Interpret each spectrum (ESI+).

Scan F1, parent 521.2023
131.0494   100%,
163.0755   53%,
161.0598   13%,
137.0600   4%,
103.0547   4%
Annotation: The ion is C26H33O11+. (p = 1.00). It comes off at 231 s.
Assigned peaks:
  m/z 103.0547 C8H7+
  m/z 131.0494 C9H7O+
  m/z 137.0600 C8H9O2+
  m/z 161.0598 C10H9O2+
  m/z 163.0755 C10H11O2+

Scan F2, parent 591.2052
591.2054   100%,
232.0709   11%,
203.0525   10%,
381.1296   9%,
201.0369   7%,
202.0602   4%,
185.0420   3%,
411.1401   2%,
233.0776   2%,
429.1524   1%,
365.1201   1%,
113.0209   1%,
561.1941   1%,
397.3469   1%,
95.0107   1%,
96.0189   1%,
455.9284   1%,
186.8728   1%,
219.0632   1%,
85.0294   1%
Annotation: Ion C27H36NaO13+, likely [M+Na]+ of C27H36O13; structure open. (p = 0.94). It comes off at 241 s.
Assigned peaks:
  m/z 85.0294 C4H5O2+
  m/z 95.0107 C3H4NaO2+
  m/z 113.0209 C3H6NaO3+
  m/z 185.0420 C6H10NaO5+
  m/z 201.0369 C6H10NaO6+
  m/z 202.0602 C10H11NaO3+•
  m/z 203.0525 C6H12NaO6+
  m/z 219.0632 C10H12NaO4+
  m/z 232.0709 C11H13NaO4+•
  m/z 429.1524 C21H26NaO8+
  m/z 561.1941 C26H34NaO12+ (loss of CH2O)
  m/z 591.2054 C27H36NaO13+ (precursor)
Structure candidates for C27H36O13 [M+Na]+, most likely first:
  Guaiacylglycerol beta-sinapyl ether 7-O-glucoside, COc1cc(C(OC2OC(CO)C(O)C(O)C2O)C(CO)Oc2c(OC)cc(C=CCO)cc2OC)ccc1O 46%
  COc1cc(C=CCO)ccc1OC(CO)C(OC1OC(CO)C(O)C(O)C1O)c1cc(OC)c(O)c(OC)c1 13%
  Citrusin B, COc1cc(C(O)C(CO)Oc2c(OC)cc(C=CCO)cc2OC)ccc1OC1OC(CO)C(O)C(O)C1O 6%
  something else 35%

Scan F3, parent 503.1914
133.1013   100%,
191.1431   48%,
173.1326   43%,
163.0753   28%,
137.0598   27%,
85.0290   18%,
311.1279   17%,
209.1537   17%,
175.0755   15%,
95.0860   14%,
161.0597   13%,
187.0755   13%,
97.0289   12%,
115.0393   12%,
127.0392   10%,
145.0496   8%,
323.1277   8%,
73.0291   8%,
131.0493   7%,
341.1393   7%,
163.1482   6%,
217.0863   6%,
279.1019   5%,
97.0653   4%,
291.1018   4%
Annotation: Tentative composition C26H31O10+. (p = 0.65). It comes off at 244 s.
Assigned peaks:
  m/z 73.0291 C3H5O2+
  m/z 85.0290 C4H5O2+
  m/z 95.0860 C7H11+
  m/z 97.0289 C5H5O2+
  m/z 97.0653 C6H9O+
  m/z 115.0393 C5H7O3+
  m/z 127.0392 C6H7O3+
  m/z 131.0493 C9H7O+
  m/z 133.1013 C10H13+
  m/z 137.0598 C8H9O2+
  m/z 145.0496 C6H9O4+
  m/z 161.0597 C10H9O2+
  m/z 163.0753 C10H11O2+
  m/z 163.1482 C12H19+
  m/z 173.1326 C13H17+
  m/z 175.0755 C11H11O2+
  m/z 187.0755 C12H11O2+
  m/z 191.1431 C13H19O+
  m/z 209.1537 C13H21O2+
  m/z 217.0863 C13H13O3+
  m/z 279.1019 C18H15O3+
  m/z 291.1018 C19H15O3+
  m/z 311.1279 C19H19O4+
  m/z 323.1277 C20H19O4+
  m/z 341.1393 C20H21O5+

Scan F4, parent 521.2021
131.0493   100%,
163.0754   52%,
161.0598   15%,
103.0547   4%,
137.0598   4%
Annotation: The ion is C26H33O11+. (p = 1.00). It comes off at 227 s.
Assigned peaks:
  m/z 103.0547 C8H7+
  m/z 131.0493 C9H7O+
  m/z 137.0598 C8H9O2+
  m/z 161.0598 C10H9O2+
  m/z 163.0754 C10H11O2+

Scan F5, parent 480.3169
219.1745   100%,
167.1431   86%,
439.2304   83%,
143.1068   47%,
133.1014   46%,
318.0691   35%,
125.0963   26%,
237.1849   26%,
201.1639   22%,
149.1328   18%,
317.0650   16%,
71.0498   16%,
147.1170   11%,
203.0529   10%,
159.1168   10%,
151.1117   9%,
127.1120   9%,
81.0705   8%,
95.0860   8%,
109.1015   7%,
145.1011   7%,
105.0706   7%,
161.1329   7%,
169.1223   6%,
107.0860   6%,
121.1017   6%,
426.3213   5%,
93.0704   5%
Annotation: Ion C23H46NO9+, likely [M+NH4]+ of C23H42O9; structure open. (p = 0.91). It comes off at 250 s.
Assigned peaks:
  m/z 71.0498 C4H7O+
  m/z 81.0705 C6H9+
  m/z 93.0704 C7H9+
  m/z 95.0860 C7H11+
  m/z 105.0706 C8H9+
  m/z 107.0860 C8H11+
  m/z 109.1015 C8H13+
  m/z 121.1017 C9H13+
  m/z 125.0963 C8H13O+
  m/z 127.1120 C8H15O+
  m/z 133.1014 C10H13+
  m/z 143.1068 C8H15O2+
  m/z 145.1011 C11H13+
  m/z 147.1170 C11H15+
  m/z 149.1328 C11H17+
  m/z 151.1117 C10H15O+
  m/z 159.1168 C12H15+
  m/z 161.1329 C12H17+
  m/z 167.1431 C11H19O+
  m/z 169.1223 C10H17O2+
  m/z 201.1639 C15H21+
  m/z 219.1745 C15H23O+
  m/z 237.1849 C15H25O2+

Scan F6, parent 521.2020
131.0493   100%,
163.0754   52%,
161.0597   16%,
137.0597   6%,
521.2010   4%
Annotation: The ion is C26H33O11+. (p = 1.00). It comes off at 225 s.
Assigned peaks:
  m/z 131.0493 C9H7O+
  m/z 137.0597 C8H9O2+
  m/z 161.0597 C10H9O2+
  m/z 163.0754 C10H11O2+
  m/z 521.2010 C26H33O11+ (precursor)

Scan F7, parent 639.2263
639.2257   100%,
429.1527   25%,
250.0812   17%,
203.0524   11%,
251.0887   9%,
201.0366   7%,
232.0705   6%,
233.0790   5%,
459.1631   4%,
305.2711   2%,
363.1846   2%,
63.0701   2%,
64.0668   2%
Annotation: Ion C28H40NaO15+, likely [M+Na]+ of C28H40O15; structure open. (p = 0.98). It comes off at 220 s.
Assigned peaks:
  m/z 201.0366 C6H10NaO6+
  m/z 203.0524 C6H12NaO6+
  m/z 232.0705 C11H13NaO4+•
  m/z 233.0790 C11H14NaO4+
  m/z 250.0812 C11H15NaO5+•
  m/z 429.1527 C21H26NaO8+
  m/z 459.1631 C22H28NaO9+
  m/z 639.2257 C28H40NaO15+ (precursor)
Structure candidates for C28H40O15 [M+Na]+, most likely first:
  COc1cc(C(OC2OC(CO)C(O)C(O)C2O)C(CO)Oc2c(OC)cc(CC(O)CO)cc2OC)cc(OC)c1O (in silico) 14%
  COc1cc(C(OC2OC(CO)C(O)C(O)C2O)C(CO)Oc2c(OC)cc(C(O)CCO)cc2OC)cc(OC)c1O (in silico) 3%
  COc1cc(C(O)C(COC2OC(CO)C(O)C(O)C2O)Oc2c(OC)cc(CC(O)CO)cc2OC)cc(OC)c1O (in silico) 3%
  something else 80%

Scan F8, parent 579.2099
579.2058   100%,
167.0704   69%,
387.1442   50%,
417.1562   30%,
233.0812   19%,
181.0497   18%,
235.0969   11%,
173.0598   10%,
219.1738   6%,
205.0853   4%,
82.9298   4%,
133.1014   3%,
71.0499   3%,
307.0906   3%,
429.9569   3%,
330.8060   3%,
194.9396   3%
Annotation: The ion is C28H35O13+. Likely class: Lignan glycosides. (p = 1.00). It comes off at 247 s.
Assigned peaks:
  m/z 71.0499 C4H7O+
  m/z 133.1014 C10H13+
  m/z 167.0704 C9H11O3+
  m/z 173.0598 C11H9O2+
  m/z 181.0497 C9H9O4+
  m/z 233.0812 C13H13O4+
  m/z 235.0969 C13H15O4+
  m/z 387.1442 C21H23O7+
  m/z 417.1562 C22H25O8+
  m/z 579.2058 C28H35O13+ (precursor)
Structure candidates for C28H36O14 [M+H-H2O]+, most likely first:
  COc1cc(C2OCC3(OC4OC(CO)C(O)C(O)C4O)C(c4cc(OC)c(O)c(OC)c4)OCC23)cc(OC)c1O 15%
  something else 85%

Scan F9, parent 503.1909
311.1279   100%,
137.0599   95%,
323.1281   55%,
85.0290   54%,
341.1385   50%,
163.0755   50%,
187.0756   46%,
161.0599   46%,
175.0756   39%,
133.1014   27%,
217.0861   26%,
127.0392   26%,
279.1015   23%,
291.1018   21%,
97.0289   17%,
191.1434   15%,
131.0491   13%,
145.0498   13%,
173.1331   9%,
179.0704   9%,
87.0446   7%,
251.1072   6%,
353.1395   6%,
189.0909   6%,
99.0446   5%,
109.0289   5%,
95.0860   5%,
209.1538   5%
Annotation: The ion is C26H31O10+. (p = 1.00). It comes off at 230 s.
Assigned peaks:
  m/z 85.0290 C4H5O2+
  m/z 87.0446 C4H7O2+
  m/z 95.0860 C7H11+
  m/z 97.0289 C5H5O2+
  m/z 99.0446 C5H7O2+
  m/z 109.0289 C6H5O2+
  m/z 127.0392 C6H7O3+
  m/z 131.0491 C9H7O+
  m/z 133.1014 C10H13+
  m/z 137.0599 C8H9O2+
  m/z 145.0498 C6H9O4+
  m/z 161.0599 C10H9O2+
  m/z 163.0755 C10H11O2+
  m/z 173.1331 C13H17+
  m/z 175.0756 C11H11O2+
  m/z 179.0704 C10H11O3+
  m/z 187.0756 C12H11O2+
  m/z 189.0909 C12H13O2+
  m/z 191.1434 C13H19O+
  m/z 209.1538 C13H21O2+
  m/z 217.0861 C13H13O3+
  m/z 251.1072 C17H15O2+
  m/z 279.1015 C18H15O3+
  m/z 291.1018 C19H15O3+
  m/z 311.1279 C19H19O4+
  m/z 323.1281 C20H19O4+
  m/z 341.1385 C20H21O5+
  m/z 353.1395 C21H21O5+

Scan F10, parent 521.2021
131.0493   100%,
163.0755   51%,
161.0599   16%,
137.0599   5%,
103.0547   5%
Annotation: The ion is C26H33O11+. (p = 1.00). It comes off at 226 s.
Assigned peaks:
  m/z 103.0547 C8H7+
  m/z 131.0493 C9H7O+
  m/z 137.0599 C8H9O2+
  m/z 161.0599 C10H9O2+
  m/z 163.0755 C10H11O2+

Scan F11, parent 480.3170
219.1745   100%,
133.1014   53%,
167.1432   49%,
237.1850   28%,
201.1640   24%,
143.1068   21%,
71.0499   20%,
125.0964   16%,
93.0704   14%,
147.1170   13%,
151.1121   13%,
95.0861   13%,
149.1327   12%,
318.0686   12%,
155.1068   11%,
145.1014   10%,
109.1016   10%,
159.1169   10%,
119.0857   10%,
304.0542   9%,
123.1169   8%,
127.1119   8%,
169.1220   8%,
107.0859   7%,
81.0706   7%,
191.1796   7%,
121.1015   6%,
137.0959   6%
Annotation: Ion C23H46NO9+, likely [M+NH4]+ of C23H42O9; structure open. (p = 0.92). It comes off at 243 s.
Assigned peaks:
  m/z 71.0499 C4H7O+
  m/z 81.0706 C6H9+
  m/z 93.0704 C7H9+
  m/z 95.0861 C7H11+
  m/z 107.0859 C8H11+
  m/z 109.1016 C8H13+
  m/z 119.0857 C9H11+
  m/z 121.1015 C9H13+
  m/z 123.1169 C9H15+
  m/z 125.0964 C8H13O+
  m/z 127.1119 C8H15O+
  m/z 133.1014 C10H13+
  m/z 137.0959 C9H13O+
  m/z 143.1068 C8H15O2+
  m/z 145.1014 C11H13+
  m/z 147.1170 C11H15+
  m/z 149.1327 C11H17+
  m/z 151.1121 C10H15O+
  m/z 155.1068 C9H15O2+
  m/z 159.1169 C12H15+
  m/z 167.1432 C11H19O+
  m/z 169.1220 C10H17O2+
  m/z 191.1796 C14H23+
  m/z 201.1640 C15H21+
  m/z 219.1745 C15H23O+
  m/z 237.1850 C15H25O2+

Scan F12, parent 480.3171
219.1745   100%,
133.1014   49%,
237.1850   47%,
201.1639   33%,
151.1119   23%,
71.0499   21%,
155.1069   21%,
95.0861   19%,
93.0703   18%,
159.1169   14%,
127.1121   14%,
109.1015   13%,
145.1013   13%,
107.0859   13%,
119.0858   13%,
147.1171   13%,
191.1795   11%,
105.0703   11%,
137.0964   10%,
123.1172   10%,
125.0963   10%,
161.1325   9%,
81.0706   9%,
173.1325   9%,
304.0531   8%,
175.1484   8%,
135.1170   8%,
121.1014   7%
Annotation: Ion C23H46NO9+, likely [M+NH4]+ of C23H42O9; structure open. (p = 0.94). It comes off at 247 s.
Assigned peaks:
  m/z 71.0499 C4H7O+
  m/z 81.0706 C6H9+
  m/z 93.0703 C7H9+
  m/z 95.0861 C7H11+
  m/z 105.0703 C8H9+
  m/z 107.0859 C8H11+
  m/z 109.1015 C8H13+
  m/z 119.0858 C9H11+
  m/z 121.1014 C9H13+
  m/z 123.1172 C9H15+
  m/z 125.0963 C8H13O+
  m/z 127.1121 C8H15O+
  m/z 133.1014 C10H13+
  m/z 135.1170 C10H15+
  m/z 137.0964 C9H13O+
  m/z 145.1013 C11H13+
  m/z 147.1171 C11H15+
  m/z 151.1119 C10H15O+
  m/z 155.1069 C9H15O2+
  m/z 159.1169 C12H15+
  m/z 161.1325 C12H17+
  m/z 173.1325 C13H17+
  m/z 175.1484 C13H19+
  m/z 191.1795 C14H23+
  m/z 201.1639 C15H21+
  m/z 219.1745 C15H23O+
  m/z 237.1850 C15H25O2+

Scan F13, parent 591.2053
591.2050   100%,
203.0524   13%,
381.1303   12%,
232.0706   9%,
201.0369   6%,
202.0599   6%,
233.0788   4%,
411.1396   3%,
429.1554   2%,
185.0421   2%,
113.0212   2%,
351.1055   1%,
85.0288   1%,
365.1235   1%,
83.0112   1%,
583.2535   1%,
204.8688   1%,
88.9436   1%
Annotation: Ion C27H36NaO13+, likely [M+Na]+ of C27H36O13; structure open. (p = 0.94). It comes off at 240 s.
Assigned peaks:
  m/z 83.0112 C2H4NaO2+
  m/z 85.0288 C4H5O2+
  m/z 113.0212 C3H6NaO3+
  m/z 185.0421 C6H10NaO5+
  m/z 201.0369 C6H10NaO6+
  m/z 202.0599 C10H11NaO3+•
  m/z 203.0524 C6H12NaO6+
  m/z 232.0706 C11H13NaO4+•
  m/z 233.0788 C11H14NaO4+
  m/z 351.1055 C15H20NaO8+
  m/z 365.1235 C18H21O8+
  m/z 429.1554 C23H25O8+
  m/z 591.2050 C27H36NaO13+ (precursor)
Structure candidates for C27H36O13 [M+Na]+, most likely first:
  Guaiacylglycerol beta-sinapyl ether 7-O-glucoside, COc1cc(C(OC2OC(CO)C(O)C(O)C2O)C(CO)Oc2c(OC)cc(C=CCO)cc2OC)ccc1O 46%
  COc1cc(C=CCO)ccc1OC(CO)C(OC1OC(CO)C(O)C(O)C1O)c1cc(OC)c(O)c(OC)c1 13%
  Citrusin B, COc1cc(C(O)C(CO)Oc2c(OC)cc(C=CCO)cc2OC)ccc1OC1OC(CO)C(O)C(O)C1O 6%
  something else 35%

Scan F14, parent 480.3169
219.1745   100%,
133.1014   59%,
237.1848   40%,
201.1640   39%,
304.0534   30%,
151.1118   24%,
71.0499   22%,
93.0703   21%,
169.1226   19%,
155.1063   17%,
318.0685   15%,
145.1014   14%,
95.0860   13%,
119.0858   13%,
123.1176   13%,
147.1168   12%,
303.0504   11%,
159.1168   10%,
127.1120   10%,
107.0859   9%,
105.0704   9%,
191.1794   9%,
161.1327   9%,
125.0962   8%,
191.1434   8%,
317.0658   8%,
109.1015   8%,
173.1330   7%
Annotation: Ion C23H46NO9+, likely [M+NH4]+ of C23H42O9; structure open. (p = 0.92). It comes off at 242 s.
Assigned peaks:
  m/z 71.0499 C4H7O+
  m/z 93.0703 C7H9+
  m/z 95.0860 C7H11+
  m/z 105.0704 C8H9+
  m/z 107.0859 C8H11+
  m/z 109.1015 C8H13+
  m/z 119.0858 C9H11+
  m/z 123.1176 C9H15+
  m/z 125.0962 C8H13O+
  m/z 127.1120 C8H15O+
  m/z 133.1014 C10H13+
  m/z 145.1014 C11H13+
  m/z 147.1168 C11H15+
  m/z 151.1118 C10H15O+
  m/z 155.1063 C9H15O2+
  m/z 159.1168 C12H15+
  m/z 161.1327 C12H17+
  m/z 169.1226 C10H17O2+
  m/z 173.1330 C13H17+
  m/z 191.1434 C13H19O+
  m/z 191.1794 C14H23+
  m/z 201.1640 C15H21+
  m/z 219.1745 C15H23O+
  m/z 237.1848 C15H25O2+

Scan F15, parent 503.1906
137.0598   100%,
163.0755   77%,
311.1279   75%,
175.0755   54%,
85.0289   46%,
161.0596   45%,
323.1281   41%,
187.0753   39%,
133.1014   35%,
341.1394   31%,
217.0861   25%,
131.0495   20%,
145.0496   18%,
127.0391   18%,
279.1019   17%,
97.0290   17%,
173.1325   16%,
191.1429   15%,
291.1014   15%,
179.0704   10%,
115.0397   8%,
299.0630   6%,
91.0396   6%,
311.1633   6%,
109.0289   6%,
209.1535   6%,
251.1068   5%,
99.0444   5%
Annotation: The ion is C26H31O10+. (p = 1.00). It comes off at 231 s.
Assigned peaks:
  m/z 85.0289 C4H5O2+
  m/z 91.0396 C3H7O3+
  m/z 97.0290 C5H5O2+
  m/z 99.0444 C5H7O2+
  m/z 109.0289 C6H5O2+
  m/z 115.0397 C5H7O3+
  m/z 127.0391 C6H7O3+
  m/z 131.0495 C9H7O+
  m/z 133.1014 C10H13+
  m/z 137.0598 C8H9O2+
  m/z 145.0496 C6H9O4+
  m/z 161.0596 C10H9O2+
  m/z 163.0755 C10H11O2+
  m/z 173.1325 C13H17+
  m/z 175.0755 C11H11O2+
  m/z 179.0704 C10H11O3+
  m/z 187.0753 C12H11O2+
  m/z 191.1429 C13H19O+
  m/z 209.1535 C13H21O2+
  m/z 217.0861 C13H13O3+
  m/z 251.1068 C17H15O2+
  m/z 279.1019 C18H15O3+
  m/z 291.1014 C19H15O3+
  m/z 311.1279 C19H19O4+
  m/z 323.1281 C20H19O4+
  m/z 341.1394 C20H21O5+

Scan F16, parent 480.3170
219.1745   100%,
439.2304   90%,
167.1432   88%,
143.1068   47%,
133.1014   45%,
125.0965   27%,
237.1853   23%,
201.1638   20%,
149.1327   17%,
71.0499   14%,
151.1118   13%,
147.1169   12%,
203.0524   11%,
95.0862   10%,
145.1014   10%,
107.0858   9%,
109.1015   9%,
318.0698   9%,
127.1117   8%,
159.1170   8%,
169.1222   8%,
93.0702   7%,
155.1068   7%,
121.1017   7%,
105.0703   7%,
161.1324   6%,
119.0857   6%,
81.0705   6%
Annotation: Ion C23H46NO9+, likely [M+NH4]+ of C23H42O9; structure open. (p = 0.92). It comes off at 249 s.
Assigned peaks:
  m/z 71.0499 C4H7O+
  m/z 81.0705 C6H9+
  m/z 93.0702 C7H9+
  m/z 95.0862 C7H11+
  m/z 105.0703 C8H9+
  m/z 107.0858 C8H11+
  m/z 109.1015 C8H13+
  m/z 119.0857 C9H11+
  m/z 121.1017 C9H13+
  m/z 125.0965 C8H13O+
  m/z 127.1117 C8H15O+
  m/z 133.1014 C10H13+
  m/z 143.1068 C8H15O2+
  m/z 145.1014 C11H13+
  m/z 147.1169 C11H15+
  m/z 149.1327 C11H17+
  m/z 151.1118 C10H15O+
  m/z 155.1068 C9H15O2+
  m/z 159.1170 C12H15+
  m/z 161.1324 C12H17+
  m/z 167.1432 C11H19O+
  m/z 169.1222 C10H17O2+
  m/z 201.1638 C15H21+
  m/z 219.1745 C15H23O+
  m/z 237.1853 C15H25O2+

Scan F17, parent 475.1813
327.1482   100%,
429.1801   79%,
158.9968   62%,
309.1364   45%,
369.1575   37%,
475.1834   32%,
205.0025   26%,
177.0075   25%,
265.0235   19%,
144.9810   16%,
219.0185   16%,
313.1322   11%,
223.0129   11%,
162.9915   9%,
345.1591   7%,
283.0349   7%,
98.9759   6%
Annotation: Not annotated. It comes off at 220 s.

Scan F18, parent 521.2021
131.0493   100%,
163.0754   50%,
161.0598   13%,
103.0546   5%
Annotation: The ion is C26H33O11+. (p = 1.00). It comes off at 229 s.
Assigned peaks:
  m/z 103.0546 C8H7+
  m/z 131.0493 C9H7O+
  m/z 161.0598 C10H9O2+
  m/z 163.0754 C10H11O2+

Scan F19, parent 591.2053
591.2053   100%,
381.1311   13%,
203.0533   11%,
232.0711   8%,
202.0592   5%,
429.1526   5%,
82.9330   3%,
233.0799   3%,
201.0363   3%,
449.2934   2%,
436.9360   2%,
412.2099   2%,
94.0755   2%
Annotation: Ion C27H36NaO13+, likely [M+Na]+ of C27H36O13; structure open. (p = 0.91). It comes off at 223 s.
Assigned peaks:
  m/z 203.0533 C6H12NaO6+
  m/z 232.0711 C11H13NaO4+•
  m/z 233.0799 C11H14NaO4+
  m/z 381.1311 C20H22NaO6+
  m/z 412.2099 C21H32O8+•
  m/z 429.1526 C21H26NaO8+
  m/z 591.2053 C27H36NaO13+ (precursor)
Structure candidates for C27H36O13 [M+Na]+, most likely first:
  Guaiacylglycerol beta-sinapyl ether 7-O-glucoside, COc1cc(C(OC2OC(CO)C(O)C(O)C2O)C(CO)Oc2c(OC)cc(C=CCO)cc2OC)ccc1O 46%
  COc1cc(C=CCO)ccc1OC(CO)C(OC1OC(CO)C(O)C(O)C1O)c1cc(OC)c(O)c(OC)c1 13%
  Citrusin B, COc1cc(C(O)C(CO)Oc2c(OC)cc(C=CCO)cc2OC)ccc1OC1OC(CO)C(O)C(O)C1O 6%
  something else 35%

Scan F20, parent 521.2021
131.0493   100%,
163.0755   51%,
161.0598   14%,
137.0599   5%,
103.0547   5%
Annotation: The ion is C26H33O11+. (p = 1.00). It comes off at 228 s.
Assigned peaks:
  m/z 103.0547 C8H7+
  m/z 131.0493 C9H7O+
  m/z 137.0599 C8H9O2+
  m/z 161.0598 C10H9O2+
  m/z 163.0755 C10H11O2+

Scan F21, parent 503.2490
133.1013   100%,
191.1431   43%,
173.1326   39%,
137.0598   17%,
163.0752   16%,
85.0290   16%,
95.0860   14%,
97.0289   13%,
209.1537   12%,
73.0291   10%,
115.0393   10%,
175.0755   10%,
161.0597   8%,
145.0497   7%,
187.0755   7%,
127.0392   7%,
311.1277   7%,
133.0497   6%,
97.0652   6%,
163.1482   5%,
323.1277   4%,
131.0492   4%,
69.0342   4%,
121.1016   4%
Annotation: The ion is C24H39O11+. Likely class: Prenol lipids. (p = 1.00). It comes off at 243 s.
Assigned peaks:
  m/z 69.0342 C4H5O+
  m/z 73.0291 C3H5O2+
  m/z 85.0290 C4H5O2+
  m/z 95.0860 C7H11+
  m/z 97.0289 C5H5O2+
  m/z 97.0652 C6H9O+
  m/z 115.0393 C5H7O3+
  m/z 121.1016 C9H13+
  m/z 127.0392 C6H7O3+
  m/z 131.0492 C9H7O+
  m/z 133.0497 C5H9O4+
  m/z 133.1013 C10H13+
  m/z 137.0598 C8H9O2+
  m/z 145.0497 C6H9O4+
  m/z 161.0597 C10H9O2+
  m/z 163.0752 C10H11O2+
  m/z 163.1482 C12H19+
  m/z 173.1326 C13H17+
  m/z 175.0755 C11H11O2+
  m/z 187.0755 C12H11O2+
  m/z 191.1431 C13H19O+
  m/z 209.1537 C13H21O2+
Structure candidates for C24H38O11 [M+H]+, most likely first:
  CC(=O)C=CC1=C(C)CC(OC2OC(COC3OCC(O)(CO)C3O)C(O)C(O)C2O)CC1(C)C 16%
  CC1=C(C=CC(C)OC2OC(CO)C(O)C(O)C2OC2OCC(O)(CO)C2O)C(C)(C)CC(=O)C1 5%
  something else 79%

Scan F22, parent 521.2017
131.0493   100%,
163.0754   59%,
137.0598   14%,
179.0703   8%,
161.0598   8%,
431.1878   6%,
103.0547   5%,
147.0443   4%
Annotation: The ion is C26H33O11+. (p = 1.00). It comes off at 245 s.
Assigned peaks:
  m/z 103.0547 C8H7+
  m/z 131.0493 C9H7O+
  m/z 137.0598 C8H9O2+
  m/z 147.0443 C9H7O2+
  m/z 161.0598 C10H9O2+
  m/z 163.0754 C10H11O2+
  m/z 179.0703 C10H11O3+

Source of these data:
Sample origin: Liatris spicata
Acquired on: Orbitrap Fusion
Material: leaf
Setting: botanical garden, adult live plants
Project: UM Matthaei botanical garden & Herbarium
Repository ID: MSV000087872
